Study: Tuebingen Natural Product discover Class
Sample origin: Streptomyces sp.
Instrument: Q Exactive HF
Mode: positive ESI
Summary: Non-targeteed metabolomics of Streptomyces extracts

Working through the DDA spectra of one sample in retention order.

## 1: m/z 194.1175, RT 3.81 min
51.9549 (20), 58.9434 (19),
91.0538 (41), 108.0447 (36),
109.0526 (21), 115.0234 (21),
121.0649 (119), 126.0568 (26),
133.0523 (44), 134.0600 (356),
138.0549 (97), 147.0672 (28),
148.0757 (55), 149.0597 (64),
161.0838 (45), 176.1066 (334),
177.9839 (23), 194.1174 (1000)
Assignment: Likely formula C11H15NO2 ([M+H]+, ion C11H16NO2+). Estimated probability 0.91.
Peak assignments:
m/z 194.1174 precursor
m/z 176.1066 C11H14NO+ (H2O lost)
m/z 161.0838 C10H11NO+•
m/z 149.0597 C9H9O2+ (C2H7N lost)
m/z 148.0757 C9H10NO+ (C2H6O lost)
m/z 138.0549 C7H8NO2+ (C4H8 lost)
m/z 134.0600 C8H8NO+ (C3H8O lost)
m/z 133.0523 C8H7NO+•
m/z 121.0649 C8H9O+ (C3H7NO lost)
m/z 108.0447 C6H6NO+ (C5H10O lost)
m/z 91.0538 C7H7+

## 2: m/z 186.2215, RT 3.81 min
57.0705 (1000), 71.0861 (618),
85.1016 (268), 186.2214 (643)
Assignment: The ion is C12H28N+. Estimated probability 1.00.
Peak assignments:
m/z 186.2214 precursor
m/z 85.1016 C6H13+
m/z 71.0861 C5H11+
m/z 57.0705 C4H9+

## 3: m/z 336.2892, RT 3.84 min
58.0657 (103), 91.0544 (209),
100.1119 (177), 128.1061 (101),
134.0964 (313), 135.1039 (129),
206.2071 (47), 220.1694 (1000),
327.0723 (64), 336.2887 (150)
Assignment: The ion is C21H38NO2+. Estimated probability 0.98.
Peak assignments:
m/z 336.2887 precursor
m/z 220.1694 C14H22NO+
m/z 135.1039 C9H13N+•
m/z 134.0964 C9H12N+
m/z 128.1061 C7H14NO+
m/z 100.1119 C6H14N+
m/z 91.0544 C7H7+
m/z 58.0657 C3H8N+

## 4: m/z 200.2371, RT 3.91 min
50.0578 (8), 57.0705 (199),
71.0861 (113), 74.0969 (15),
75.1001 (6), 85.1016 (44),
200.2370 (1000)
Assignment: The ion is C13H30N+. Estimated probability 1.00.
Peak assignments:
m/z 200.2370 precursor
m/z 85.1016 C6H13+
m/z 74.0969 C4H12N+
m/z 71.0861 C5H11+
m/z 57.0705 C4H9+

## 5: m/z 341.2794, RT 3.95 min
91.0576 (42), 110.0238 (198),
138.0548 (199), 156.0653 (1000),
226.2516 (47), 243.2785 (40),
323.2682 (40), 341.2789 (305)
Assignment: Likely formula C19H36N2O3 ([M+H]+, ion C19H37N2O3+). Estimated probability 0.98.
Chance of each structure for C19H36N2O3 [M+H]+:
CCCCCCCCCCCCNCCCNC(=O)C=CC(=O)O (in silico): 0.15
not listed: 0.85
Peak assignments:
m/z 341.2789 precursor
m/z 156.0653 C7H10NO3+
m/z 138.0548 C7H8NO2+
m/z 110.0238 C5H4NO2+
